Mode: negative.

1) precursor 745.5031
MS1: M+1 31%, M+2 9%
add_peak(745.5016, 100) C40H74O10P- precursor
add_peak(279.2328, 59) C18H31O2-
add_peak(255.2342, 51) C16H31O2-
add_peak(509.2859, 49) C24H46O9P-
add_peak(281.2468, 47) C18H33O2-
add_peak(279.2156, 37) C14H31O5-
add_peak(280.2293, 20)
add_peak(152.9957, 18) C3H6O5P-
add_peak(282.2557, 15)
add_peak(256.2368, 14)
add_peak(227.0306, 10) C6H12O7P-
add_peak(510.2867, 9)
add_peak(253.2964, 7)
add_peak(739.9701, 7)
add_peak(509.3975, 5) C27H58O6P-
add_peak(490.2736, 5)
add_peak(171.0051, 4) C3H8O6P-
add_peak(554.0381, 4)
Annotation?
Fragments are those of a phosphatidylglycerol (or its isomer BMP). Mass fits PG 16:0_18:2, C40H75O10P, as [M-H]-. Observed at 3.9 min. Collision energy 20.

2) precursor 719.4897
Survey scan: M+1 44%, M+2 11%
add_peak(483.2668, 100)
add_peak(255.2326, 87) C16H31O2-
add_peak(719.4863, 50) C38H72O10P- precursor
add_peak(152.9962, 21) C3H6O5P-
add_peak(484.2778, 20)
add_peak(256.2361, 13)
add_peak(283.2644, 10) C18H35O2-
add_peak(253.2164, 8) C16H29O2-
add_peak(511.2967, 7)
add_peak(171.0129, 7)
add_peak(485.2683, 6)
add_peak(227.0316, 6) C6H12O7P-
add_peak(391.2353, 3)
add_peak(257.2454, 3)
add_peak(586.2725, 3)
Annotation?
Lipid: PG 16:0_16:1 (C38H73O10P, [M-H]-). Observed at 3.9 min. Collision energy 20.

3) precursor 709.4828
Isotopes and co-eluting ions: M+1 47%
add_peak(279.2317, 100) C18H31O2-
add_peak(280.2337, 13)
add_peak(709.4880, 10) C40H70O8P- precursor
add_peak(110.9837, 6)
add_peak(447.2414, 5)
What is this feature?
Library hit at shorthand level: *OCC(COP(=O)(O)OC)O* with * = 2 chains, 36:4 in total | C40H71O8P | [M-H]-. Only the total of carbons and double bonds is known. Observed at 3.9 min. Collision energy 20.

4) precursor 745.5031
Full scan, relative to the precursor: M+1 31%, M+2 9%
add_peak(281.2490, 100) C18H33O2-
add_peak(745.5111, 94)
add_peak(255.2317, 68) C16H31O2-
add_peak(279.2335, 66) C18H31O2-
add_peak(509.2954, 62)
add_peak(510.2792, 23)
add_peak(280.2317, 17)
add_peak(253.2162, 15) C16H29O2-
add_peak(282.2526, 14)
add_peak(510.3125, 12) C28H47O6P-•
add_peak(152.9947, 11) C3H6O5P-
add_peak(367.3351, 8) C27H43-
add_peak(283.2480, 4)
add_peak(227.0367, 4)
add_peak(277.2273, 4)
add_peak(512.3085, 4)
add_peak(282.2026, 3)
add_peak(511.2622, 3)
Which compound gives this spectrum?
Lipid: PG 16:0_18:2 (C40H75O10P, [M-H]-). Observed at 3.9 min. Collision energy 20.

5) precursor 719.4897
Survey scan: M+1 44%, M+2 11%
add_peak(255.2315, 100) C16H31O2-
add_peak(483.2679, 38)
add_peak(719.4882, 33) C38H72O10P- precursor
add_peak(256.2364, 20)
add_peak(253.2154, 9) C16H29O2-
add_peak(283.2649, 9) C18H35O2-
add_peak(256.2458, 8)
add_peak(225.1847, 6) C14H25O2-
add_peak(152.9958, 5) C3H6O5P-
add_peak(255.2929, 5)
add_peak(254.2155, 4)
add_peak(465.2621, 4)
add_peak(511.2865, 3)
Identity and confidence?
Lipid: PG 32:1 (C38H73O10P, [M-H]-). Sum composition; the individual chains are not resolved. Observed at 3.9 min. Collision energy 20.

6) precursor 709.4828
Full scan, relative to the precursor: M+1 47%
add_peak(279.2316, 100) C18H31O2-
add_peak(280.2348, 16)
add_peak(253.2084, 10)
add_peak(709.4727, 7) C40H70O8P- precursor
add_peak(281.2393, 6)
add_peak(110.9869, 4)
add_peak(253.2265, 3)
Annotation?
Likely formula C40H71O8P ([M-H]-, ion C40H70O8P-). Estimated probability 0.98. Observed at 3.9 min. Collision energy 20.
Chance of each structure for C40H71O8P [M-H]-: CCC=CCC=CCC=CCCCCCCCC(=O)OC(COC(=O)CCCCCCCC=CCCCCCCCC)COP(=O)(O)OC: 0.25 | CCC=CCC=CCC=CCCCCCCCCCC(=O)OC(COC(=O)CCCCCCCC=CCCCCCC)COP(=O)(O)OC: 0.07 | CCCCC=CCC=CCCCCCCCC(=O)OCC(COP(=O)(O)OCC)OC(=O)CCCCCCCC=CCC=CCCCCC: 0.06 | CCCC=CCC=CCCCCCCCC(=O)OCC(COP(=O)(O)OCCC)OC(=O)CCCCCCCC=CCC=CCCCCC: 0.04 | something else: 0.58

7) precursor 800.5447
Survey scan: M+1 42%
add_peak(277.2177, 100) C18H29O2-
add_peak(740.5238, 58) C41H75NO8P- (C2H4O2 lost)
add_peak(255.2336, 31) C16H31O2-
add_peak(278.2213, 25)
add_peak(741.5280, 23)
add_peak(800.5490, 7) C43H79NO10P- precursor
add_peak(279.2229, 5)
add_peak(742.5361, 5) C41H77NO8P- (C2H2O2 lost)
add_peak(256.2397, 4)
add_peak(480.3074, 4)
Identity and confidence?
PC 16:0_18:3, C42H78NO8P, [M+HCOO]-; phosphatidylcholine by its class-specific fragments. Observed at 3.9 min. Collision energy 20.

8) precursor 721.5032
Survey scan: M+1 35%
add_peak(255.2318, 100) C16H31O2-
add_peak(721.4998, 35) C38H74O10P- precursor
add_peak(256.2354, 16)
add_peak(171.0045, 5)
add_peak(483.2775, 3)
Best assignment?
[M-H]- of PG 16:0_16:0, C38H75O10P; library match, given at the level the spectrum supports. The spectrum gives chain length, not branching or attachment site. Observed at 3.9 min. Collision energy 20.

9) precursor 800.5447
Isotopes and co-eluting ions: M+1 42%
add_peak(277.2173, 100) C18H29O2-
add_peak(740.5247, 51) C41H75NO8P- (C2H4O2 lost)
add_peak(741.5275, 30) C41H76NO8P-•
add_peak(255.2345, 27) C16H31O2-
add_peak(278.2198, 7)
add_peak(742.5321, 6)
add_peak(256.2377, 6)
add_peak(800.5386, 4) C43H79NO10P- precursor
What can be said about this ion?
[M+HCOO]- of PC 16:0_18:3, C42H78NO8P (rule-based lipid annotation). Double-bond positions are not determined. Observed at 3.9 min. Collision energy 20.

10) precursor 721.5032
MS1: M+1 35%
add_peak(255.2335, 100) C16H31O2-
add_peak(721.5038, 41) C38H74O10P- precursor
add_peak(256.2376, 22)
add_peak(152.9977, 4)
What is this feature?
PG 16:0_16:0, C38H75O10P, [M-H]- (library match). Branching and the place of the chain on the backbone are not determined. Compound class: phosphatidylglycerol (or its isomer BMP). Observed at 3.9 min. Collision energy 20.

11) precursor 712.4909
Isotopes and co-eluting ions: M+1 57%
add_peak(277.2180, 100) C18H29O2-
add_peak(255.2322, 42) C16H31O2-
add_peak(712.4952, 27) C39H71NO8P- precursor
add_peak(278.2227, 21)
add_peak(256.2336, 9)
Which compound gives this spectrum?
Lipid: PE 16:0_18:3 (C39H72NO8P, [M-H]-). Chain lengths come from the fragments; sn-positions and double-bond positions are open. Observed at 4.0 min. Collision energy 20.

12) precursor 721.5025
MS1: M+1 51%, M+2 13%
add_peak(255.2321, 100) C16H31O2-
add_peak(721.5051, 38) C38H74O10P- precursor
add_peak(256.2359, 17)
add_peak(152.9961, 4)
add_peak(483.2754, 4)
Best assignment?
PG 16:0_16:0, C38H75O10P, [M-H]-; phosphatidylglycerol (or its isomer BMP) by its class-specific fragments. Observed at 4.0 min. Collision energy 20.

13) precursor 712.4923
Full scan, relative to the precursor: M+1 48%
add_peak(277.2173, 100) C18H29O2-
add_peak(255.2333, 42) C16H31O2-
add_peak(712.4969, 29) C39H71NO8P- precursor
add_peak(278.2225, 25)
add_peak(256.2381, 8)
add_peak(279.2196, 4)
add_peak(452.2886, 3)
Identity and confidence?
Likely formula C39H72NO8P ([M-H]-, ion C39H71NO8P-). Estimated probability 1.00. Observed at 4.0 min. Collision energy 20.

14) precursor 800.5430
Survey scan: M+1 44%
add_peak(277.2176, 100) C18H29O2-
add_peak(740.5264, 80) C41H75NO8P- (C2H4O2 lost)
add_peak(255.2308, 35) C16H31O2-
add_peak(741.5297, 32)
add_peak(278.2247, 19)
add_peak(800.5351, 14) C43H79NO10P- precursor
add_peak(742.5155, 13) C41H75O9P-•
add_peak(256.2359, 10)
add_peak(741.7968, 7)
add_peak(278.2114, 6) C17H28NO2-
add_peak(224.0666, 6)
add_peak(742.5640, 5)
add_peak(279.2259, 5)
add_peak(741.8922, 5)
add_peak(255.8991, 4)
Best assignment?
Head-group and chain ions give phosphatidylcholine: PC 16:0_18:3, C42H78NO8P, [M+HCOO]-. Double-bond positions are not determined. Observed at 4.0 min. Collision energy 20.

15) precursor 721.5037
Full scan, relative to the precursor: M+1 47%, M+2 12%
add_peak(255.2327, 100) C16H31O2-
add_peak(721.5078, 48) C38H74O10P- precursor
add_peak(256.2351, 23)
add_peak(152.9969, 7)
add_peak(465.2609, 4)
add_peak(258.2330, 3)
What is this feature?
phosphatidylglycerol (or its isomer BMP); PG 16:0_16:0; C38H75O10P; [M-H]-. Branching and the place of the chain on the backbone are not determined. Observed at 4.0 min. Collision energy 20.

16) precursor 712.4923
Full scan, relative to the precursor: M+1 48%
add_peak(277.2173, 100) C18H29O2-
add_peak(255.2336, 38) C16H31O2-
add_peak(712.4927, 29) C39H71NO8P- precursor
add_peak(278.2277, 14)
add_peak(256.2325, 7)
add_peak(278.2096, 4)
add_peak(452.2713, 3)
Identity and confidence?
Likely formula C39H72NO8P ([M-H]-, ion C39H71NO8P-). Class: Glycerophospholipids. Estimated probability 0.98. Observed at 4.0 min. Collision energy 20.

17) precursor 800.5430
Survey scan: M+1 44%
add_peak(277.2143, 100)
add_peak(740.5248, 75) C41H75NO8P- (C2H4O2 lost)
add_peak(741.5422, 41) C42H78O8P- (CHNO2 lost)
add_peak(255.2336, 28) C16H31O2-
add_peak(278.2153, 27)
add_peak(800.5536, 10)
add_peak(502.2914, 9) C25H45NO7P-
add_peak(742.5324, 7) C41H77NO8P- (C2H2O2 lost)
add_peak(256.2381, 7)
add_peak(741.4482, 6)
add_peak(478.2686, 6)
add_peak(480.3091, 5) C23H47NO7P-
add_peak(168.0440, 5)
add_peak(481.3081, 3)
What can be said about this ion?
Head-group and chain ions give phosphatidylcholine: PC 16:0_18:3, C42H78NO8P, [M+HCOO]-. Observed at 4.0 min. Collision energy 20.

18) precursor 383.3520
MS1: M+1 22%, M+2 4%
add_peak(337.3454, 100) C23H45O- (CH2O2 lost)
add_peak(383.3492, 56) C24H47O3- precursor
add_peak(338.3512, 31)
add_peak(339.3629, 4) C23H47O- (CO2 lost)
add_peak(339.1441, 3)
Annotation?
Composition C24H47O3-; not identified further. Class: Fatty Acyls. Estimated probability 1.00. Observed at 4.0 min. Collision energy 20.

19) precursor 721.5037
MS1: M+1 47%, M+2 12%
add_peak(255.2330, 100) C16H31O2-
add_peak(721.5070, 60) C38H74O10P- precursor
add_peak(256.2404, 12)
add_peak(391.2128, 5)
add_peak(568.5184, 3)
add_peak(153.0002, 3)
Identity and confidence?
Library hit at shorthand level: PG 16:0_16:0 | C38H75O10P | [M-H]-. Branching and the place of the chain on the backbone are not determined. Observed at 4.0 min. Collision energy 20.

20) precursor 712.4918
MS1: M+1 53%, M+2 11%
add_peak(277.2173, 100) C18H29O2-
add_peak(255.2328, 35) C16H31O2-
add_peak(712.4886, 19) C39H71NO8P- precursor
add_peak(278.2200, 14)
add_peak(277.3447, 11)
add_peak(281.2455, 8)
add_peak(282.2523, 4)
add_peak(279.2301, 4)
add_peak(256.2385, 4)
add_peak(452.2820, 4)
add_peak(452.3730, 4)
Best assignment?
phosphatidylethanolamine; PE 16:0_18:3; C39H72NO8P; [M-H]-. Observed at 4.0 min. Collision energy 20.

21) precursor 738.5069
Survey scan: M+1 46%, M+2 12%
add_peak(279.2329, 100) C18H31O2-
add_peak(280.2364, 23)
add_peak(738.5092, 20) C41H73NO8P- precursor
add_peak(277.2183, 7) C18H29O2-
add_peak(281.2483, 3)
add_peak(476.2833, 3)
Annotation?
[M-H]- of PE 18:2_18:2, C41H74NO8P (rule-based lipid annotation). Observed at 4.0 min. Collision energy 20.

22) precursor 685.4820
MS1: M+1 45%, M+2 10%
add_peak(279.2338, 100) C18H31O2-
add_peak(255.2334, 53) C16H31O2-
add_peak(280.2380, 27)
add_peak(685.4856, 19) C38H70O8P- precursor
add_peak(256.2383, 9)
add_peak(279.2618, 7)
add_peak(167.0124, 6)
add_peak(423.2466, 4)
add_peak(405.2274, 4)
Identity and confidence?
Likely formula C38H71O8P ([M-H]-, ion C38H70O8P-). Class: Glycerophospholipids. Estimated probability 0.99. Observed at 4.0 min. Collision energy 20.
Chance of each structure for C38H71O8P [M-H]-: CCCCCC=CCC=CCCCCCCCC(=O)OCC(COP(=O)(O)OC)OC(=O)CCCCCCCCCCCCCCC (in silico): 0.13 | CCCCCCC=CCCCCCCCC(=O)OCC(COP(=O)(O)OC)OC(=O)CCCCCCCC=CCCCCCCCC: 0.11 | CCCCCCCC=CCCCCCCCC(=O)OCC(COP(=O)(O)OC)OC(=O)CCCCCCCC=CCCCCCCC: 0.04 | something else: 0.72

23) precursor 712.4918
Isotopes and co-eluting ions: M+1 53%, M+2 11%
add_peak(277.2176, 100) C18H29O2-
add_peak(712.4981, 57) C39H71NO8P- precursor
add_peak(255.2255, 23)
add_peak(255.2394, 19)
add_peak(279.2348, 18)
add_peak(278.2198, 16)
add_peak(167.0121, 9)
add_peak(281.2484, 9)
add_peak(256.2317, 7)
add_peak(282.2473, 6)
add_peak(279.2169, 4) C14H31O5-
add_peak(253.2284, 3)
add_peak(281.2284, 3)
add_peak(168.0124, 3)
Which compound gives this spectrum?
Tentative: PE 34:3 (C39H72NO8P, [M-H]-). Observed at 4.0 min. Collision energy 20.

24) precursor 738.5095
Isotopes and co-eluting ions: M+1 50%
add_peak(279.2327, 100) C18H31O2-
add_peak(738.5084, 22) C41H73NO8P- precursor
add_peak(280.2337, 18)
add_peak(277.2197, 8)
add_peak(476.2747, 5) C23H43NO7P-
What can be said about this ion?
Level 3: PE 18:2_18:2 | C41H74NO8P | [M-H]-. Observed at 4.0 min. Collision energy 20.

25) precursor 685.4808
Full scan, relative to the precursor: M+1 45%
add_peak(279.2321, 100) C18H31O2-
add_peak(255.2316, 40) C16H31O2-
add_peak(280.2345, 16)
add_peak(685.4844, 16) C38H70O8P- precursor
add_peak(256.2330, 13)
Annotation?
Likely formula C38H71O8P ([M-H]-, ion C38H70O8P-). Class: Glycerophospholipids. Estimated probability 1.00. Observed at 4.1 min. Collision energy 20.
Chance of each structure for C38H71O8P [M-H]-: CCCCCC=CCC=CCCCCCCCC(=O)OCC(COP(=O)(O)OC)OC(=O)CCCCCCCCCCCCCCC (in silico): 0.13 | CCCCCCC=CCCCCCCCC(=O)OCC(COP(=O)(O)OC)OC(=O)CCCCCCCC=CCCCCCCCC: 0.11 | CCCCCCCC=CCCCCCCCC(=O)OCC(COP(=O)(O)OC)OC(=O)CCCCCCCC=CCCCCCCC: 0.04 | something else: 0.72

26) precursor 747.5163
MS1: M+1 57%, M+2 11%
add_peak(255.2332, 100) C16H31O2-
add_peak(747.5157, 62) C40H76O10P- precursor
add_peak(281.2468, 36) C18H33O2-
add_peak(256.2328, 10)
add_peak(256.2465, 8)
add_peak(282.2565, 7)
add_peak(391.2375, 4)
What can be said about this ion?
[M-H]- of PG 16:0_18:1, C40H77O10P (rule-based lipid annotation). Observed at 4.1 min. Collision energy 20.

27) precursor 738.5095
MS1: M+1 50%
add_peak(279.2340, 100) C18H31O2-
add_peak(280.2342, 21)
add_peak(738.5082, 21) C41H73NO8P- precursor
add_peak(277.2210, 11)
add_peak(277.2025, 5) C14H29O5-
add_peak(476.2808, 4)
add_peak(255.2374, 3)
Which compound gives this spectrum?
Likely formula C41H74NO8P ([M-H]-, ion C41H73NO8P-). Class: Glycerophospholipids. Estimated probability 1.00. Observed at 4.1 min. Collision energy 20.

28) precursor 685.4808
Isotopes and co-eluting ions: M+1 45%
add_peak(279.2332, 100) C18H31O2-
add_peak(255.2322, 48) C16H31O2-
add_peak(685.4890, 29)
add_peak(280.2411, 21)
add_peak(256.2369, 13)
add_peak(281.2564, 7)
add_peak(110.9884, 6)
add_peak(167.0127, 6)
add_peak(405.2578, 4)
Identity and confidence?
Likely formula C38H71O8P ([M-H]-, ion C38H70O8P-). Class: Glycerophospholipids. Estimated probability 0.98. Observed at 4.1 min. Collision energy 20.
Chance of each structure for C38H71O8P [M-H]-: CCCCCC=CCC=CCCCCCCCC(=O)OCC(COP(=O)(O)OC)OC(=O)CCCCCCCCCCCCCCC (in silico): 0.13 | CCCCCCC=CCCCCCCCC(=O)OCC(COP(=O)(O)OC)OC(=O)CCCCCCCC=CCCCCCCCC: 0.11 | CCCCCCCC=CCCCCCCCC(=O)OCC(COP(=O)(O)OC)OC(=O)CCCCCCCC=CCCCCCCC: 0.04 | something else: 0.72

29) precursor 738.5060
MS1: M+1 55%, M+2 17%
add_peak(279.2339, 100) C18H31O2-
add_peak(277.2194, 21)
add_peak(280.2378, 20)
add_peak(738.5062, 16) C41H73NO8P- precursor
add_peak(255.2363, 7)
add_peak(476.2760, 5) C23H43NO7P-
What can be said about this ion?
Level 3: PE 18:2_18:2 | C41H74NO8P | [M-H]-. Double-bond positions are not determined. Observed at 4.1 min. Collision energy 20.

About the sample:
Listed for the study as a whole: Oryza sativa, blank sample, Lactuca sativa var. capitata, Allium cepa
Acquired on: Waters Xevo G2 Q-Tof
Sample: cultivar: Kujou futonegi; organism: Allium fistulosum; growth med: soil (promix and vermiculite); tissue: leaf, stem
Dataset: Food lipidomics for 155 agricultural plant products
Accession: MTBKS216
